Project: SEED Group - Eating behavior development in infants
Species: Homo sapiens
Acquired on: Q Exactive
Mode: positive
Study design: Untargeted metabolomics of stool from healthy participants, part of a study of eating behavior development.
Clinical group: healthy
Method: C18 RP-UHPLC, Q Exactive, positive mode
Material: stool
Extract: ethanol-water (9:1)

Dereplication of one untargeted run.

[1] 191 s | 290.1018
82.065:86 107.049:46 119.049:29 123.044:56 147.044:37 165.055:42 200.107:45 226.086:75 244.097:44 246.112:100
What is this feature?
C15H16NO5+; most likely C15H15NO5 as [M+H]+. No structure assigned.
Annotated peaks: m/z 82.065 C5H8N+; m/z 107.049 C7H7O+; m/z 119.049 C8H7O+; m/z 123.044 C7H7O2+; m/z 147.044 C9H7O2+; m/z 165.055 C9H9O3+; m/z 200.107 C13H14NO+; m/z 226.086 C14H12NO2+; m/z 244.097 C14H14NO3+; m/z 246.112 C14H16NO3+

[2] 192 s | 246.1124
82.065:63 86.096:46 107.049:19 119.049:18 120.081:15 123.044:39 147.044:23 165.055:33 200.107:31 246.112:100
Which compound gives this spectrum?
Ion formula C14H16NO3+; adduct and structure open.
Annotated peaks: m/z 82.065 C5H8N+; m/z 107.049 C7H7O+; m/z 119.049 C8H7O+; m/z 120.081 C8H10N+; m/z 123.044 C7H7O2+; m/z 147.044 C9H7O2+; m/z 165.055 C9H9O3+; m/z 200.107 C13H14NO+; m/z 246.112 precursor

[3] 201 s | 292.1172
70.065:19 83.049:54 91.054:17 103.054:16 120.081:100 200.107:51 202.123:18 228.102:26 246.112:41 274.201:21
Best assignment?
C15H18NO5+; most likely C15H17NO5 as [M+H]+. No structure assigned. Likely class: Carboxylic acids and derivatives.
Annotated peaks: m/z 70.065 C4H8N+; m/z 83.049 C5H7O+; m/z 91.054 C7H7+; m/z 103.054 C8H7+; m/z 120.081 C8H10N+; m/z 200.107 C13H14NO+; m/z 202.123 C13H16NO+; m/z 228.102 C14H14NO2+; m/z 246.112 C14H16NO3+

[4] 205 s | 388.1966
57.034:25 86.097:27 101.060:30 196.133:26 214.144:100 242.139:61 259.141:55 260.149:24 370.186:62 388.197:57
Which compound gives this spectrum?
Best ion formula, uncertain: C18H30NO8+.
Annotated peaks: m/z 57.034 C3H5O+; m/z 86.097 C5H12N+; m/z 101.060 C5H9O2+; m/z 196.133 C11H18NO2+; m/z 214.144 C11H20NO3+; m/z 242.139 C12H20NO4+; m/z 260.149 C12H22NO5+; m/z 370.186 C18H28NO7+; m/z 388.197 precursor

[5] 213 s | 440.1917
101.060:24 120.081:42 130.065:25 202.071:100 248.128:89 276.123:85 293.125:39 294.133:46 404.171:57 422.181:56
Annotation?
C21H30NO9+; most likely C21H29NO9 as [M+H]+. No structure assigned. Likely class: Carboxylic acids and derivatives.
Annotated peaks: m/z 101.060 C5H9O2+; m/z 120.081 C8H10N+; m/z 130.065 C9H8N+; m/z 202.071 C8H12NO5+; m/z 248.128 C14H18NO3+; m/z 276.123 C15H18NO4+; m/z 293.125 C15H19NO5+•; m/z 294.133 C15H20NO5+; m/z 404.171 C21H26NO7+; m/z 422.181 C21H28NO8+

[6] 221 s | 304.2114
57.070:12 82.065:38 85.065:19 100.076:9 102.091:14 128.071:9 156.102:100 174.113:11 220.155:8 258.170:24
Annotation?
C15H30NO5+; most likely C15H29NO5 as [M+H]+. No structure assigned. Likely class: Carboxylic acids and derivatives.
Annotated peaks: m/z 57.070 C4H9+; m/z 82.065 C5H8N+; m/z 85.065 C5H9O+; m/z 100.076 C5H10NO+; m/z 102.091 C5H12NO+; m/z 128.071 C6H10NO2+; m/z 156.102 C8H14NO2+; m/z 174.113 C8H16NO3+; m/z 220.155 C10H22NO4+; m/z 258.170 C13H24NO4+

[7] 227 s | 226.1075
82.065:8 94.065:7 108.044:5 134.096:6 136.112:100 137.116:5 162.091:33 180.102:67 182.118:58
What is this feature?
C11H16NO4+; most likely C11H15NO4 as [M+H]+. No structure assigned.
Annotated peaks: m/z 82.065 C5H8N+; m/z 94.065 C6H8N+; m/z 108.044 C6H6NO+; m/z 134.096 C9H12N+; m/z 136.112 C9H14N+; m/z 162.091 C10H12NO+; m/z 180.102 C10H14NO2+; m/z 182.118 C10H16NO2+

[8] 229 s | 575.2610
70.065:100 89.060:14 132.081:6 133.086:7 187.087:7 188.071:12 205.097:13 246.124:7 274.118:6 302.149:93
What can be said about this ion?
Ion formula C30H35N6O6+; adduct and structure open. Likely class: Polypeptides.
Annotated peaks: m/z 70.065 C4H8N+; m/z 132.081 C9H10N+; m/z 187.087 C11H11N2O+; m/z 188.071 C11H10NO2+; m/z 205.097 C11H13N2O2+; m/z 246.124 C13H16N3O2+; m/z 274.118 C14H16N3O3+; m/z 302.149 C16H20N3O3+

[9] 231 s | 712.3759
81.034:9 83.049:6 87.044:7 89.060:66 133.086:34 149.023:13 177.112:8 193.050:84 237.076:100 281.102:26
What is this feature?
C32H58NO16+; most likely C32H54O16 as [M+NH4]+. No structure assigned. Likely class: Benzene and substituted derivatives.
Chance of each structure for C32H54O16 [M+NH4]+: O=C(OCCOCCOCCOCCOCCOCCO)c1ccccc1C(=O)OCCOCCOCCOCCOCCOCCO (in silico) (0.09); O=C(OCCOCCOCCOCCOCCOCCO)c1ccc(C(=O)OCCOCCOCCOCCOCCOCCO)cc1 (in silico) (0.03); other (0.88)
Annotated peaks: m/z 81.034 C5H5O+; m/z 83.049 C5H7O+; m/z 87.044 C4H7O2+; m/z 89.060 C4H9O2+; m/z 149.023 C8H5O3+; m/z 177.112 C8H17O4+; m/z 193.050 C10H9O4+; m/z 237.076 C12H13O5+; m/z 281.102 C14H17O6+

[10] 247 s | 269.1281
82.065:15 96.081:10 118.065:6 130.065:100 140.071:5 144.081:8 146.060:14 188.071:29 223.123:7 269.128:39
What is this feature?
Precursor ion composition C16H17N2O2+; no structure assigned.
Annotated peaks: m/z 82.065 C5H8N+; m/z 96.081 C6H10N+; m/z 118.065 C8H8N+; m/z 130.065 C9H8N+; m/z 140.071 C7H10NO2+; m/z 144.081 C10H10N+; m/z 146.060 C9H8NO+; m/z 188.071 C11H10NO2+; m/z 223.123 C15H15N2+; m/z 269.128 precursor

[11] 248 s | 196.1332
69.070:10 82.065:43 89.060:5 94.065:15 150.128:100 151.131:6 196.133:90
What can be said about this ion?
Ion formula C11H18NO2+; adduct and structure open.
Annotated peaks: m/z 69.070 C5H9+; m/z 82.065 C5H8N+; m/z 94.065 C6H8N+; m/z 150.128 C10H16N+; m/z 196.133 precursor

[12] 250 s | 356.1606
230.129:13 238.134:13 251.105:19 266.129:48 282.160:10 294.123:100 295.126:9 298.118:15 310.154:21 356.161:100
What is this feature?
C19H22N3O4+; most likely C19H21N3O4 as [M+H]+. No structure assigned.
Annotated peaks: m/z 230.129 C13H16N3O+; m/z 238.134 C15H16N3+; m/z 251.105 C15H13N3O+•; m/z 266.129 C16H16N3O+; m/z 282.160 C17H20N3O+; m/z 294.123 C17H16N3O2+; m/z 298.118 C16H16N3O3+; m/z 310.154 C18H20N3O2+; m/z 356.161 precursor
